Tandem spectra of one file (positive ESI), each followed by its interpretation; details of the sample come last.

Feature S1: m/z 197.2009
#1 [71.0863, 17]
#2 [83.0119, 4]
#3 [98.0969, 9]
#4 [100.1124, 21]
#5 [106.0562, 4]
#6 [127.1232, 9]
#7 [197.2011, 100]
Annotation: The ion is C12H25N2+. Elutes at 96 s.
Fragment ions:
197.2011 C12H25N2+ precursor
127.1232 C7H15N2+
100.1124 C6H14N+
98.0969 C6H12N+
71.0863 C5H11+

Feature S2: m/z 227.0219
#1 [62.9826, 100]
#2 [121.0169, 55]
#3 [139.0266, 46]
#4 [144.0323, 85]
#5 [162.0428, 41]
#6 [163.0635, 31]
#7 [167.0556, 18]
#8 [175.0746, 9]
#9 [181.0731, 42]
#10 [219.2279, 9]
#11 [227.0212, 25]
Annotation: Not annotated. Elutes at 49 s.

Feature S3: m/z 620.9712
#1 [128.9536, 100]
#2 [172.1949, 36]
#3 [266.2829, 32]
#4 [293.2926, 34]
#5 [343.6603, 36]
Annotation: No annotation. Elutes at 38 s.

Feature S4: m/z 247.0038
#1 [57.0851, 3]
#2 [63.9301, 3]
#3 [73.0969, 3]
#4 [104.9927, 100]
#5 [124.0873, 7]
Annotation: Not annotated. Elutes at 58 s.

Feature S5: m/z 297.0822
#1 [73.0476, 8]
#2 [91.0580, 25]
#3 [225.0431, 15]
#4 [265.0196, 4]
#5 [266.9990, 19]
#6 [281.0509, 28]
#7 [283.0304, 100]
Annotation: No annotation. Elutes at 45 s.

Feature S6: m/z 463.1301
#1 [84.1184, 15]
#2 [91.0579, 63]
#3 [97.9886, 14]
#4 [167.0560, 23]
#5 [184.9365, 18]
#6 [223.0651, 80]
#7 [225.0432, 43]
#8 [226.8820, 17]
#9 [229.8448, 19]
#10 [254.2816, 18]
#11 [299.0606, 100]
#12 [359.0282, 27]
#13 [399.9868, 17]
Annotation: The ion is C23H22F3N2O3S+. Elutes at 68 s.
Fragment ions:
359.0282 C17H9F2N2O3S+
91.0579 C4H11S+

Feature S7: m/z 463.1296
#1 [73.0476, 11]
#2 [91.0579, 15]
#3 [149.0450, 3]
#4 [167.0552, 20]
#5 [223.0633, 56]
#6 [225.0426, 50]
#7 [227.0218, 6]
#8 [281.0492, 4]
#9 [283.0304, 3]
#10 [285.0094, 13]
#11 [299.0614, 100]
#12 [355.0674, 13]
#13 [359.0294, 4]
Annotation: The ion is C23H22F3N2O3S+. Elutes at 96 s.
Fragment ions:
359.0294 C17H9F2N2O3S+
355.0674 C19H14FNO3S+•
299.0614 C16H13NO3S+•
91.0579 C4H11S+

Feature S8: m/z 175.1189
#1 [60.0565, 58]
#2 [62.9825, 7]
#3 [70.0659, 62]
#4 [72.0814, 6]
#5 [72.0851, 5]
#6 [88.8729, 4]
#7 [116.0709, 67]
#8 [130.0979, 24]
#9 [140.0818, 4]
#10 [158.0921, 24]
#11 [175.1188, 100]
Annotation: Level 2: Arginine | C6H14N4O2 | [M+H]+ | N=C(N)NCCCC(N)C(=O)O. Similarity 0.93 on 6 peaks. Elutes at 25 s.
Fragment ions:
175.1188 C6H15N4O2+ precursor
158.0921 C6H12N3O2+
130.0979 C5H12N3O+
116.0709 C5H10NO2+
72.0814 C4H10N+
70.0659 C4H8N+

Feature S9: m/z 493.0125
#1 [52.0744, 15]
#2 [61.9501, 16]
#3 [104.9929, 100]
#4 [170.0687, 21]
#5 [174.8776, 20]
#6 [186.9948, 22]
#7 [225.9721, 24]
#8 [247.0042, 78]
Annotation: Unknown. Elutes at 47 s.

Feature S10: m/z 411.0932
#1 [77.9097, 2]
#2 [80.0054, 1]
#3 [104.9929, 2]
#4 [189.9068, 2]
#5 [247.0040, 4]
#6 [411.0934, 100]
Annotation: No annotation. Elutes at 79 s.

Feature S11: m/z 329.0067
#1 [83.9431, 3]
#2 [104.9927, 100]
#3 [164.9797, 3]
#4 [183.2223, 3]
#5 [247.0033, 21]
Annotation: Unknown. Elutes at 53 s.

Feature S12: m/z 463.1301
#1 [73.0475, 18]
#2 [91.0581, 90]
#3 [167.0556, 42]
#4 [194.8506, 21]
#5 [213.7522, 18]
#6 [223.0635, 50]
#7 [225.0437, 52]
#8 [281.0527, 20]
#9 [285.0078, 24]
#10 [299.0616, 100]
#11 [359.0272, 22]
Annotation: Not annotated. Elutes at 50 s.

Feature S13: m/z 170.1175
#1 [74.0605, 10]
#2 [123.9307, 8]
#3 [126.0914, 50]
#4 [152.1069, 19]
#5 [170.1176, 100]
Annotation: The ion is C9H16NO2+. Elutes at 51 s.
Fragment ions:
170.1176 C9H16NO2+ precursor
152.1069 C9H14NO+
126.0914 C7H12NO+
74.0605 C3H8NO+

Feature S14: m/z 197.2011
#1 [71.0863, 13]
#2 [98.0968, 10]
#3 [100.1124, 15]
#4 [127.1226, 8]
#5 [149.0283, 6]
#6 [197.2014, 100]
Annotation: The ion is C12H25N2+. Elutes at 86 s.
Fragment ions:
197.2014 C12H25N2+ precursor
127.1226 C7H15N2+
100.1124 C6H14N+
98.0968 C6H12N+
71.0863 C5H11+

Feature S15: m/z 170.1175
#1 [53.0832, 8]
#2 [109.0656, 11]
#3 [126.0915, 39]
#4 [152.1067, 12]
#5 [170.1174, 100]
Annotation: The ion is C9H16NO2+. Elutes at 61 s.
Fragment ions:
170.1174 C9H16NO2+ precursor
152.1067 C9H14NO+
126.0915 C7H12NO+
109.0656 C7H9O+

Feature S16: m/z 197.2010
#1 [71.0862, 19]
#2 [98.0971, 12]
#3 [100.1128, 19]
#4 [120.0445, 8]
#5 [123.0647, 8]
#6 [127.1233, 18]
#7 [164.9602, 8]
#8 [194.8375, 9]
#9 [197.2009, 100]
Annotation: The ion is C12H25N2+. Elutes at 76 s.
Fragment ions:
197.2009 C12H25N2+ precursor
127.1233 C7H15N2+
100.1128 C6H14N+
98.0971 C6H12N+
71.0862 C5H11+

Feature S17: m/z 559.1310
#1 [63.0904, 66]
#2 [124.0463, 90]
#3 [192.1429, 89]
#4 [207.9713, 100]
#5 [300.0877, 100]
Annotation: Unknown. Elutes at 69 s.

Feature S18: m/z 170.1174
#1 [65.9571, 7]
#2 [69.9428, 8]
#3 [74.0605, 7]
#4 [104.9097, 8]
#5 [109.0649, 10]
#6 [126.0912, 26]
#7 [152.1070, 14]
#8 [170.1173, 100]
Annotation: The ion is C9H16NO2+. Elutes at 77 s.
Fragment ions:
170.1173 C9H16NO2+ precursor
152.1070 C9H14NO+
126.0912 C7H12NO+
109.0649 C7H9O+
74.0605 C3H8NO+

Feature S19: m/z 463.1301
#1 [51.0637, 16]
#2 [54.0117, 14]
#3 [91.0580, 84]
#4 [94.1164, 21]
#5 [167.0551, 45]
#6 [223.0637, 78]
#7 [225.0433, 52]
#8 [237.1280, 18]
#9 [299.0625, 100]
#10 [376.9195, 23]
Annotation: The ion is C23H22F3N2O3S+. Elutes at 41 s.
Fragment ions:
299.0625 C16H9F2N2O2+
91.0580 C4H11S+

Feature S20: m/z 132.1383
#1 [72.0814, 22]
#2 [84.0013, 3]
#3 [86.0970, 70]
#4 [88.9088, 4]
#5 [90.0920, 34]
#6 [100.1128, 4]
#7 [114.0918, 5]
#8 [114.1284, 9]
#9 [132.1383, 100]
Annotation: Likely formula C7H17NO ([M+H]+, ion C7H18NO+). Elutes at 61 s.
Fragment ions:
132.1383 C7H18NO+ precursor
114.1284 C7H16N+
100.1128 C6H14N+
90.0920 C4H12NO+
86.0970 C5H12N+
72.0814 C4H10N+
Structure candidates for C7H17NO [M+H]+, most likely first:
N-methyl-N-propylpropan-1-amine oxide, CCC[N+](C)([O-])CCC (in silico), p=0.13
not listed, p=0.87

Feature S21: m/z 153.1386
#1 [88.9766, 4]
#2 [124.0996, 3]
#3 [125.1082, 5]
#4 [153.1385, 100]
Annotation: The ion is C9H17N2+. Elutes at 66 s.
Fragment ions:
153.1385 C9H17N2+ precursor
125.1082 C7H13N2+

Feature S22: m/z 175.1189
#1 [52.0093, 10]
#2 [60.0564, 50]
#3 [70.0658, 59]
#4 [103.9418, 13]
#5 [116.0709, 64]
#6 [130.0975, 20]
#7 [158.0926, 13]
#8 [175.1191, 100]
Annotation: Level 2: Arginine | C6H14N4O2 | [M+H]+ | N=C(N)NCCCC(N)C(=O)O. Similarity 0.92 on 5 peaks. Elutes at 43 s.
Fragment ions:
175.1191 C6H15N4O2+ precursor
158.0926 C6H12N3O2+
130.0975 C5H12N3O+
116.0709 C5H10NO2+
70.0658 C4H8N+

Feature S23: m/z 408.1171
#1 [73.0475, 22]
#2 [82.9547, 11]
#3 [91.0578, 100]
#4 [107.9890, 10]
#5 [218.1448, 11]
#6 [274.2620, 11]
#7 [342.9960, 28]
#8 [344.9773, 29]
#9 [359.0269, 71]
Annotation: No annotation. Elutes at 101 s.

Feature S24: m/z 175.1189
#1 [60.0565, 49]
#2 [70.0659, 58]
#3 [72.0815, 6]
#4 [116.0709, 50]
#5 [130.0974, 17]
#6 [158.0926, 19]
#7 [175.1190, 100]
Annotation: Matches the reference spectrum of Arginine. Formula C6H14N4O2, ion [M+H]+, structure NC(CCCNC(=N)N)C(=O)O. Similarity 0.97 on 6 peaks. Elutes at 34 s.
Fragment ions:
175.1190 C6H15N4O2+ precursor
158.0926 C6H12N3O2+
130.0974 C5H12N3O+
116.0709 C5H10NO2+
72.0815 C4H10N+
70.0659 C4H8N+

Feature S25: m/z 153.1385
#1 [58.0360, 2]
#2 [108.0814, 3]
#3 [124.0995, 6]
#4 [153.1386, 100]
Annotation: The ion is C9H17N2+. Elutes at 88 s.
Fragment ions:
153.1386 C9H17N2+ precursor
108.0814 C7H10N+

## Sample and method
Organism: Homo sapiens
Mass spectrometer: Thermo Scientific Q Exactive Orbitrap
This injection: material: cerebrospinal fluid; time: run-in start (before transplantation); treatment: intracerebroventricular transplantation of allogeneic neural stem cells; method: lipidomics positive mode; clinical group: secondary progressive multiple sclerosis; time group: START
Title: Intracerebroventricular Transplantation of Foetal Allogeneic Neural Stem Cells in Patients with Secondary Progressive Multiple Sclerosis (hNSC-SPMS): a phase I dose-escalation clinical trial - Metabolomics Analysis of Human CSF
